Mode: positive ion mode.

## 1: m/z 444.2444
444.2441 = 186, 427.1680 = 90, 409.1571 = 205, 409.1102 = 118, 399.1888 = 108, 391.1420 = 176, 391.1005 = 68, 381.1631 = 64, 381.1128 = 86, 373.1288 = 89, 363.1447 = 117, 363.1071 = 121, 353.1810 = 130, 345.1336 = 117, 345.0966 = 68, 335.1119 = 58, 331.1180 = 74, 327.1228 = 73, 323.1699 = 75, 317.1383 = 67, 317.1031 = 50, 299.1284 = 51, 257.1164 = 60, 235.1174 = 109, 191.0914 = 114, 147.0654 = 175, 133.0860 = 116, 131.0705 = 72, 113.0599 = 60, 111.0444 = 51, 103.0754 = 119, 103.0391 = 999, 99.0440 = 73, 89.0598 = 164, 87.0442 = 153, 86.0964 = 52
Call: Ion C18H38NO11+, likely [M+NH4]+ of C18H34O11; structure open. Class: Carboxylic acids and derivatives. RT = 3.8 min.
Assigned peaks: 444.2441 = precursor; 353.1810 = C15H29O9+ (C3H9NO2 lost); 323.1699 = C14H27O8+; 235.1174 = C10H19O6+; 191.0914 = C8H15O5+; 147.0654 = C6H11O4+; 133.0860 = C6H13O3+; 131.0705 = C6H11O3+; 113.0599 = C6H9O2+; 111.0444 = C6H7O2+; 103.0754 = C5H11O2+; 103.0391 = C4H7O3+; 99.0440 = C5H7O2+; 89.0598 = C4H9O2+; 87.0442 = C4H7O2+

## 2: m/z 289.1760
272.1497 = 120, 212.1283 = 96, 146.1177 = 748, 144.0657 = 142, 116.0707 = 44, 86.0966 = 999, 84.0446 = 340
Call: Ion C13H25N2O5+, likely [M+H]+ of C13H24N2O5; structure open. Class: Carboxylic acids and derivatives. RT = 4.4 min.
Assigned peaks: 272.1497 = C13H22NO5+ (NH3 lost); 212.1283 = C11H18NO3+ (C2H7NO2 lost); 146.1177 = C7H16NO2+; 144.0657 = C6H10NO3+; 116.0707 = C5H10NO2+; 86.0966 = C5H12N+; 84.0446 = C4H6NO+
Possible structures for C13H24N2O5 [M+H]+ (probability): COC(=O)C(N)CCC(=O)NC(CC(C)C)C(=O)OC (in silico) 0.13; something else 0.87

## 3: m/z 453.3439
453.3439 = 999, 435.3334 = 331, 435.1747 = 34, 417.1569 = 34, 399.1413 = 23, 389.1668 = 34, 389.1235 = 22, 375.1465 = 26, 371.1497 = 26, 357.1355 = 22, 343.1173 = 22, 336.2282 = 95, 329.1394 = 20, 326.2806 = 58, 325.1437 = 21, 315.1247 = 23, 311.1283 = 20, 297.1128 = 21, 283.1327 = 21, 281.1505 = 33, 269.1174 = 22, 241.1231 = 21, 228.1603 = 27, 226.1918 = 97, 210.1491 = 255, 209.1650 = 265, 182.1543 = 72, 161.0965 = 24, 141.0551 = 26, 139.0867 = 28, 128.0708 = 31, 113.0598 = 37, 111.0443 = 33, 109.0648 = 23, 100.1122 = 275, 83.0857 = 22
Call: Ion formula C24H45N4O4+; adduct and structure open. Class: Lactams. RT = 4.7 min.
Assigned peaks: 453.3439 = precursor; 435.3334 = C24H43N4O3+ (H2O lost); 336.2282 = C18H30N3O3+; 326.2806 = C18H36N3O2+; 281.1505 = C14H21N2O4+; 241.1231 = C16H17O2+; 228.1603 = C12H22NO3+; 226.1918 = C12H24N3O+; 210.1491 = C12H20NO2+; 209.1650 = C12H21N2O+; 182.1543 = C11H20NO+; 161.0965 = C11H13O+; 141.0551 = C7H9O3+; 139.0867 = C7H11N2O+; 128.0708 = C6H10NO2+; 113.0598 = C6H9O2+; 111.0443 = C6H7O2+; 109.0648 = C7H9O+; 100.1122 = C6H14N+; 83.0857 = C6H11+

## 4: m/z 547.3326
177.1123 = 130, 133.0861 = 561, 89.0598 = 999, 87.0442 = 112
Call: Ion formula C24H51O13+; adduct and structure open. Class: Organooxygen compounds. RT = 4.5 min.
Assigned peaks: 177.1123 = C8H17O4+; 133.0861 = C6H13O3+; 89.0598 = C4H9O2+; 87.0442 = C4H7O2+

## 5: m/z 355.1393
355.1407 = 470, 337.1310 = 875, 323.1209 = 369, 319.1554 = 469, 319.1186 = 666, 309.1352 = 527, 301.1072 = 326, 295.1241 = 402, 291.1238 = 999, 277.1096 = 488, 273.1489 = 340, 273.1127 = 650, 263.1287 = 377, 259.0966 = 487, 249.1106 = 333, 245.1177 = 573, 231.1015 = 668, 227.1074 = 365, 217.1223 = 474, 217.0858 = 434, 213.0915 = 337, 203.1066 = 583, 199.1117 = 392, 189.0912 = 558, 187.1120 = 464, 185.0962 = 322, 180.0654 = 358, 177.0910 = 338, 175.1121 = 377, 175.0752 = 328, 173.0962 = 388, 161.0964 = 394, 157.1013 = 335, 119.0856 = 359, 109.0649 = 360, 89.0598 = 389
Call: Ion C17H23O8+, likely [M+H]+ of C17H22O8; structure open. RT = 4.6 min.
Assigned peaks: 355.1407 = precursor; 319.1186 = C17H19O6+ (2 H2O lost); 301.1072 = C17H17O5+ (3 H2O lost); 291.1238 = C16H19O5+ (CH2O2 + H2O lost); 273.1127 = C16H17O4+ (CH6O4 lost); 263.1287 = C15H19O4+ (C2H4O4 lost); 259.0966 = C15H15O4+ (C2H8O4 lost); 245.1177 = C15H17O3+; 231.1015 = C14H15O3+; 227.1074 = C15H15O2+; 217.1223 = C14H17O2+; 217.0858 = C13H13O3+; 213.0915 = C14H13O2+; 203.1066 = C13H15O2+; 199.1117 = C14H15O+; 189.0912 = C12H13O2+; 187.1120 = C13H15O+; 185.0962 = C13H13O+; 177.0910 = C11H13O2+; 175.1121 = C12H15O+; 175.0752 = C11H11O2+; 173.0962 = C12H13O+; 161.0964 = C11H13O+; 157.1013 = C12H13+; 119.0856 = C9H11+; 109.0649 = C7H9O+; 89.0598 = C4H9O2+

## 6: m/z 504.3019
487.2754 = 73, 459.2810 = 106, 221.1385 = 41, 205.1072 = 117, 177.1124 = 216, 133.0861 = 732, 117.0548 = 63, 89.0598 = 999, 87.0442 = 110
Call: Ion C21H46NO12+, likely [M+NH4]+ of C21H42O12; structure open. Class: Carboxylic acids and derivatives. RT = 4.7 min.
Assigned peaks: 487.2754 = C21H43O12+ (NH3 lost); 459.2810 = C20H43O11+ (CH3NO lost); 221.1385 = C10H21O5+; 205.1072 = C9H17O5+; 177.1124 = C8H17O4+; 133.0861 = C6H13O3+; 117.0548 = C5H9O3+; 89.0598 = C4H9O2+; 87.0442 = C4H7O2+
Possible structures for C21H42O12 [M+NH4]+ (probability): O=C(O)CCOCCOCCOCCOCCOCCOCCOCCOCCOCCO 0.15; COC(=O)COCCOCCOCCOCCOCCOCCOCCOCCOCCO 0.07; something else 0.78

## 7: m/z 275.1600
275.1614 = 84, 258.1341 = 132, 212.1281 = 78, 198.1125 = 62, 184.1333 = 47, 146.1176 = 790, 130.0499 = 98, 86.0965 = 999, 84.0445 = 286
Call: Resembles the [M+H]+ spectrum of gamma-Glutamylleucine (CC(C)CC(NC(=O)CCC(N)C(=O)O)C(=O)O, m/z 261.1445); the precursor differs by +CH2. Likely C12H22N2O5, observed as [M+H]+. Most simply one more CH2 (methylated form or homolog), position undetermined. RT = 3.8 min.
Assigned peaks: 275.1614 = precursor; 258.1341 = C12H20NO5+ (NH3 lost); 212.1281 = C11H18NO3+ (CH5NO2 lost); 198.1125 = C10H16NO3+ (C2H7NO2 lost); 184.1333 = C10H18NO2+ (C2H5NO3 lost); 146.1176 = C7H16NO2+; 130.0499 = C5H8NO3+; 86.0965 = C5H12N+; 84.0445 = C4H6NO+

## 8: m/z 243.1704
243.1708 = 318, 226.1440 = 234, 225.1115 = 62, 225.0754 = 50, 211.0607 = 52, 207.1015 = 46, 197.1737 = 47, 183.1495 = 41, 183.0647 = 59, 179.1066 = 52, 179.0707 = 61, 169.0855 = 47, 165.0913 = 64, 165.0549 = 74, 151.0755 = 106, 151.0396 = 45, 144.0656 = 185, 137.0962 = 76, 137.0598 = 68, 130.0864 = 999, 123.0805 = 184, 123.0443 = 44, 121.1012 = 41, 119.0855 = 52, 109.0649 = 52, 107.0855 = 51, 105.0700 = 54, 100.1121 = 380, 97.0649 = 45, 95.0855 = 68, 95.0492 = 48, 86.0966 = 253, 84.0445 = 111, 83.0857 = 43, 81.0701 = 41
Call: Ion C12H23N2O3+, likely [M+H]+ of C12H22N2O3; structure open. Class: Carboxylic acids and derivatives. RT = 3.9 min.
Assigned peaks: 243.1708 = precursor; 226.1440 = C12H20NO3+ (NH3 lost); 183.1495 = C10H19N2O+ (C2H4O2 lost); 179.1066 = C11H15O2+ (CH8N2O lost); 169.0855 = C9H13O3+ (C3H10N2 lost); 165.0913 = C10H13O2+ (C2H10N2O lost); 151.0755 = C9H11O2+ (C3H12N2O lost); 144.0656 = C6H10NO3+ (C6H13N lost); 137.0962 = C9H13O+; 130.0864 = C6H12NO2+; 123.0805 = C8H11O+; 123.0443 = C7H7O2+; 121.1012 = C9H13+; 119.0855 = C9H11+; 109.0649 = C7H9O+; 107.0855 = C8H11+; 105.0700 = C8H9+; 100.1121 = C6H14N+; 97.0649 = C6H9O+; 95.0855 = C7H11+; 95.0492 = C6H7O+; 86.0966 = C5H12N+; 84.0445 = C4H6NO+; 83.0857 = C6H11+; 81.0701 = C6H9+

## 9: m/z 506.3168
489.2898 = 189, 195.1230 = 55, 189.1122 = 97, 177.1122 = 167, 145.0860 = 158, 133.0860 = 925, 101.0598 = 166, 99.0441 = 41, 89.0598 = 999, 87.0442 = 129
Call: Level 3: related to the [M+NH4]+ ion of undecaethylene glycol, OCCOCCOCCOCCOCCOCCOCCOCCOCCOCCOCCO, with -CH2 (-14.0157 Da). Formula C21H44O12, [M+NH4]+. The link is tentative. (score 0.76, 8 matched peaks). RT = 3.8 min.
Assigned peaks: 489.2898 = C21H45O12+ (NH3 lost); 177.1122 = C8H17O4+; 133.0860 = C6H13O3+; 89.0598 = C4H9O2+; 87.0442 = C4H7O2+

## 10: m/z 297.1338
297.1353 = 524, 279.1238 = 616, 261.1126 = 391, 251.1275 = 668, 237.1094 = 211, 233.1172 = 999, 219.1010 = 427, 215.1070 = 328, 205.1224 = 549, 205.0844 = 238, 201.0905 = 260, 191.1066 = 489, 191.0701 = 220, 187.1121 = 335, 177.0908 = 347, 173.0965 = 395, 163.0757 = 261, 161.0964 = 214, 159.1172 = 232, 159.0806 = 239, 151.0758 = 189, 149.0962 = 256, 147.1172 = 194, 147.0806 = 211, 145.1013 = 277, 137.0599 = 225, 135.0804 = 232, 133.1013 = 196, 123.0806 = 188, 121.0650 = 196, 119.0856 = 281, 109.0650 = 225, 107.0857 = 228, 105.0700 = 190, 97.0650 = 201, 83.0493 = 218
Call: Unknown. RT = 4.7 min

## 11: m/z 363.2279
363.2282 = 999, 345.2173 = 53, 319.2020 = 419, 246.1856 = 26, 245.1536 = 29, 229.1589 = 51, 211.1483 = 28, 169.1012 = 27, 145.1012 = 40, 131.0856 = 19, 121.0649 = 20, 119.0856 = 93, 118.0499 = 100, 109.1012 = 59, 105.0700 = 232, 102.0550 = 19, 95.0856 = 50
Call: Ion formula C20H31N2O4+; adduct and structure open. RT = 4.3 min.
Assigned peaks: 363.2282 = precursor; 345.2173 = C20H29N2O3+ (H2O lost); 319.2020 = C18H27N2O3+ (C2H4O lost); 246.1856 = C16H24NO+; 245.1536 = C16H21O2+; 229.1589 = C16H21O+; 211.1483 = C16H19+; 169.1012 = C13H13+; 145.1012 = C11H13+; 131.0856 = C10H11+; 121.0649 = C8H9O+; 119.0856 = C9H11+; 118.0499 = C4H8NO3+; 109.1012 = C8H13+; 105.0700 = C8H9+; 102.0550 = C4H8NO2+; 95.0856 = C7H11+

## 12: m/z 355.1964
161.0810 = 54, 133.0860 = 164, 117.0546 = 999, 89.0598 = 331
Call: Ion formula C15H31O9+; adduct and structure open. Class: Carboxylic acids and derivatives. RT = 4.1 min.
Assigned peaks: 161.0810 = C7H13O4+; 133.0860 = C6H13O3+; 117.0546 = C5H9O3+; 89.0598 = C4H9O2+

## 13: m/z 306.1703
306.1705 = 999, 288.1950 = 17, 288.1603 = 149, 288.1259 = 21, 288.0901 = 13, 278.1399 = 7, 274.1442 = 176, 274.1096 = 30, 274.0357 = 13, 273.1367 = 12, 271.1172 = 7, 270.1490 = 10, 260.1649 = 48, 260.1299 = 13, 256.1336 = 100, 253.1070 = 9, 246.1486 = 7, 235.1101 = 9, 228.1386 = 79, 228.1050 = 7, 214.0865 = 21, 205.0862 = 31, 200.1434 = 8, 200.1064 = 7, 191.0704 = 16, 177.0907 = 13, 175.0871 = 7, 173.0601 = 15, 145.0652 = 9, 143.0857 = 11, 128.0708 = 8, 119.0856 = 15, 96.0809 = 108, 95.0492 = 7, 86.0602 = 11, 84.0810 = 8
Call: Ion C17H24NO4+, likely [M+H]+ of C17H23NO4; structure open. RT = 3.7 min.
Assigned peaks: 306.1705 = precursor; 288.1603 = C17H22NO3+ (H2O lost); 274.1442 = C16H20NO3+ (CH4O lost); 270.1490 = C17H20NO2+ (2 H2O lost); 260.1649 = C16H22NO2+ (CH2O2 lost); 256.1336 = C16H18NO2+ (CH6O2 lost); 246.1486 = C15H20NO2+ (C2H4O2 lost); 228.1386 = C15H18NO+ (C2H6O3 lost); 205.0862 = C12H13O3+; 200.1434 = C14H18N+; 200.1064 = C13H14NO+; 191.0704 = C11H11O3+; 177.0907 = C11H13O2+; 173.0601 = C11H9O2+; 145.0652 = C10H9O+; 143.0857 = C11H11+; 128.0708 = C6H10NO2+; 119.0856 = C9H11+; 96.0809 = C6H10N+; 95.0492 = C6H7O+; 86.0602 = C4H8NO+; 84.0810 = C5H10N+

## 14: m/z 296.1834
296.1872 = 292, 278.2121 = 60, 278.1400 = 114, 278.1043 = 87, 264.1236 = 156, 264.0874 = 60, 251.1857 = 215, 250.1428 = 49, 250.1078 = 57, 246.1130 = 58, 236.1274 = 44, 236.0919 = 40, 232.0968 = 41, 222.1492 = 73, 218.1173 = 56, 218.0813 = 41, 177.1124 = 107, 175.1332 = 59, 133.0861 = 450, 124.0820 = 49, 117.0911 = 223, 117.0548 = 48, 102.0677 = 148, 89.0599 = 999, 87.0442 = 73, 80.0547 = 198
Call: Ion formula C14H27NNaO4+; adduct and structure open. This ion alone may not settle the call. RT = 4.6 min.
Assigned peaks: 222.1492 = C13H20NO2+ (CH7NaO2 lost); 175.1332 = C9H19O3+; 117.0911 = C6H13O2+; 117.0548 = C5H9O3+; 87.0442 = C4H7O2+

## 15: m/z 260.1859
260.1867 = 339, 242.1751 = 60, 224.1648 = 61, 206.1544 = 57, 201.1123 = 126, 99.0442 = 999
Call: Ion formula C13H26NO4+; adduct and structure open. RT = 4.4 min.
Assigned peaks: 260.1867 = precursor; 242.1751 = C13H24NO3+ (H2O lost); 224.1648 = C13H22NO2+ (2 H2O lost); 206.1544 = C13H20NO+ (3 H2O lost); 201.1123 = C10H17O4+ (C3H9N lost); 99.0442 = C5H7O2+

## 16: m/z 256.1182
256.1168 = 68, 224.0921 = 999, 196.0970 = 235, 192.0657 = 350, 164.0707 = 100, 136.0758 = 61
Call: Ion formula C12H18NO5+; adduct and structure open. RT = 4.7 min.
Assigned peaks: 256.1168 = precursor; 224.0921 = C11H14NO4+ (CH4O lost); 196.0970 = C10H14NO3+ (C2H4O2 lost); 192.0657 = C10H10NO3+ (C2H8O2 lost); 164.0707 = C9H10NO2+ (C3H8O3 lost); 136.0758 = C8H10NO+

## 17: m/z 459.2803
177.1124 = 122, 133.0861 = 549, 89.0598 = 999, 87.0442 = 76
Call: Ion formula C20H43O11+; adduct and structure open. Class: Organooxygen compounds. RT = 4.1 min.
Assigned peaks: 177.1124 = C8H17O4+; 133.0861 = C6H13O3+; 89.0598 = C4H9O2+; 87.0442 = C4H7O2+

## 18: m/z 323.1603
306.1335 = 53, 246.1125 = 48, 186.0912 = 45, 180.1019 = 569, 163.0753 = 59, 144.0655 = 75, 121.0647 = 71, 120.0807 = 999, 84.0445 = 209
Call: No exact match. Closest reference: 3-amino-4-((1-methoxy-1-oxo-3-phenylpropan-2-yl)amino)-2-oxobutanoic acid pentanoyl chloride, CCCCC(=O)NC(CNC(Cc1ccccc1)C(=O)OC)C(=O)C(=O)O ([M+H]+ 379.1864), shifted by -56.0262 (-C3H4O). Ion C16H23N2O5+, neutral C16H22N2O5. Treat the relationship as a lead only. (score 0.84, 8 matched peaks). RT = 4.7 min.
Assigned peaks: 180.1019 = C10H14NO2+; 163.0753 = C10H11O2+; 144.0655 = C6H10NO3+; 121.0647 = C8H9O+; 120.0807 = C8H10N+

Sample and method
Source given for the study: environmental samples
Mass spectrometer: Q Exactive
Study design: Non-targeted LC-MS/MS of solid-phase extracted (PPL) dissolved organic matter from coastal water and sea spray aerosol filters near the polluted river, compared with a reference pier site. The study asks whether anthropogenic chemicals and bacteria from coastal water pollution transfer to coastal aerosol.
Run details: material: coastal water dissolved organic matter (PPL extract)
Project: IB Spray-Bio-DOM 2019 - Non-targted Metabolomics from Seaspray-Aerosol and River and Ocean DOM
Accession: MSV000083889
